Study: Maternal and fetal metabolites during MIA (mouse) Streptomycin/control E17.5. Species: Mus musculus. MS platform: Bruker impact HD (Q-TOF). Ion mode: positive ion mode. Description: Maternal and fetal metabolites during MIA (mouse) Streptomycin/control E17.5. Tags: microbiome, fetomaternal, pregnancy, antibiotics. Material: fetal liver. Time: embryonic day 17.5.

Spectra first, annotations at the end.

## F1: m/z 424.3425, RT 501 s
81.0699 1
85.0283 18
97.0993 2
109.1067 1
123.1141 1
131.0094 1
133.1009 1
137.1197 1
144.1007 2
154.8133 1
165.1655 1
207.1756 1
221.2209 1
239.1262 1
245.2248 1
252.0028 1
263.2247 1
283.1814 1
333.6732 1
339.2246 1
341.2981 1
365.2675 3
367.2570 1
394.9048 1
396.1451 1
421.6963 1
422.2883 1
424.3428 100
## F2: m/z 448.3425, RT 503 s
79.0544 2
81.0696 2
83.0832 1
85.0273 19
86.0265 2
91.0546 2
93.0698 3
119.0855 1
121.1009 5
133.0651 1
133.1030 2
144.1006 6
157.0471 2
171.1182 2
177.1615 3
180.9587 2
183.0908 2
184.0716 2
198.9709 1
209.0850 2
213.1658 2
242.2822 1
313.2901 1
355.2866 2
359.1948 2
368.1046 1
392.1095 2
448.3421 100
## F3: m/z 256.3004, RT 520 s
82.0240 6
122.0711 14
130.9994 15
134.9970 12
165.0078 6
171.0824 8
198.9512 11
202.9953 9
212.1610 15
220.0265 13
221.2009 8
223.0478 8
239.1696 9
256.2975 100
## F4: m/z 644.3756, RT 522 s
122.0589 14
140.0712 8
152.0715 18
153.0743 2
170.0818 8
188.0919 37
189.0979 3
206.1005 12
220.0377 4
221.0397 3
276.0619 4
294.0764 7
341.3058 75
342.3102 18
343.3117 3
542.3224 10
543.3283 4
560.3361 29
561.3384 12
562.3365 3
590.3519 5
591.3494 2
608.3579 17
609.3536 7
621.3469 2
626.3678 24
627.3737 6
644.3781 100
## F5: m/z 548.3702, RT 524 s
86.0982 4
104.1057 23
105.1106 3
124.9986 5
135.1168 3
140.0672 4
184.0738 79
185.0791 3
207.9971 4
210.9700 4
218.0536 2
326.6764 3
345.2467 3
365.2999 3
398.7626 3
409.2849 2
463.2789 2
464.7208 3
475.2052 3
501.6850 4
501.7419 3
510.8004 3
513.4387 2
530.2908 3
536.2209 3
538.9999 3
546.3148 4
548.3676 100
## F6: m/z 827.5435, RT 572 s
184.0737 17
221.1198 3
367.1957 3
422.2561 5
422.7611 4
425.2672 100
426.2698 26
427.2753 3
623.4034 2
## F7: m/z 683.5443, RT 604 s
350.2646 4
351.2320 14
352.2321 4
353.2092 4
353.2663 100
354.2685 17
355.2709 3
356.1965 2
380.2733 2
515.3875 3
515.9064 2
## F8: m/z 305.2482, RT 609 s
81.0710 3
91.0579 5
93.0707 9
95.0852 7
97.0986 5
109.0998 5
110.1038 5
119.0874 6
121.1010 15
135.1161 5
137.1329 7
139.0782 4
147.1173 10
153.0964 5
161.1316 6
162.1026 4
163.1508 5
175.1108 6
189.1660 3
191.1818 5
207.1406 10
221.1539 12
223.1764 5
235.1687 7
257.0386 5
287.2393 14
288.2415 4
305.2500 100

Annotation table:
F1 (424.3425): Level 3: CAR 18:2 | C25H45NO4 | [M+H]+.
Annotated peaks: m/z 85.0283 C4H5O2+; m/z 133.1009 C10H13+; m/z 144.1007 C7H14NO2+; m/z 239.1262 C13H19O4+ loss of C12H27N; m/z 365.2675 C22H37O4+ loss of C3H9N; m/z 424.3428 C25H46NO4+ precursor
F2 (448.3425): Composition C27H46NO4+; not identified further.
Annotated peaks: m/z 79.0544 C6H7+; m/z 81.0696 C6H9+; m/z 85.0273 C4H5O2+; m/z 91.0546 C7H7+; m/z 93.0698 C7H9+; m/z 119.0855 C9H11+; m/z 121.1009 C9H13+; m/z 133.0651 C9H9O+; m/z 144.1006 C7H14NO2+; m/z 171.1182 C13H15+; m/z 242.2822 C16H36N+; m/z 313.2901 C23H37+ loss of C4H9NO4; m/z 448.3421 C27H46NO4+ precursor
F3 (256.3004): No annotation.
F4 (644.3756): C29H59NO12P+; most likely C29H58NO12P as [M+H]+. No structure assigned. Likely class: Glycerophospholipids.
Possible structures for C29H58NO12P [M+H]+ (probability): CCCCCCCCCCCCCCCCCC(=O)OCC(O)COP(=O)(O)OCCNCC1(O)OCC(O)C(O)C1O: 30%; CCCCCCCCCCCCCCCCCC(=O)OC(CO)COP(=O)(O)OCCNCC1(O)OCC(O)C(O)C1O: 17%; other: 53%
Annotated peaks: m/z 122.0589 C7H8NO+; m/z 140.0712 C7H10NO2+; m/z 152.0715 C8H10NO2+; m/z 170.0818 C8H12NO3+; m/z 188.0919 C8H14NO4+; m/z 206.1005 C8H16NO5+; m/z 276.0619 C10H15NO6P+; m/z 341.3058 C21H41O3+; m/z 542.3224 C28H49NO7P+ loss of CH10O5; m/z 560.3361 C28H51NO8P+ loss of CH8O4; m/z 562.3365 C24H53NO11P+ loss of C5H6O; m/z 608.3579 C29H55NO10P+ loss of 2 H2O; m/z 626.3678 C29H57NO11P+ loss of H2O; m/z 644.3781 C29H59NO12P+ precursor
F5 (548.3702): lysophosphatidylcholine; LPC 20:2; C28H54NO7P; [M+H]+. Double-bond position and branching are not determined.
Annotated peaks: m/z 104.1057 C5H14NO+; m/z 124.9986 C2H6O4P+; m/z 184.0738 C5H15NO4P+; m/z 548.3676 C28H55NO7P+ precursor
F6 (827.5435): Composition C50H76NaO8+; not identified further.
F7 (683.5443): Composition C38H76NaO8+; not identified further.
F8 (305.2482): Composition C20H33O2+; not identified further.
Annotated peaks: m/z 81.0710 C6H9+; m/z 93.0707 C7H9+; m/z 95.0852 C7H11+; m/z 109.0998 C8H13+ loss of C12H20O2; m/z 121.1010 C9H13+ loss of C11H20O2; m/z 135.1161 C10H15+ loss of C10H18O2; m/z 137.1329 C10H17+ loss of C10H16O2; m/z 147.1173 C11H15+ loss of C9H18O2; m/z 161.1316 C12H17+ loss of C8H16O2; m/z 175.1108 C12H15O+ loss of C8H18O; m/z 221.1539 C14H21O2+ loss of C6H12; m/z 235.1687 C15H23O2+ loss of C5H10; m/z 287.2393 C20H31O+ loss of H2O; m/z 305.2500 C20H33O2+ precursor
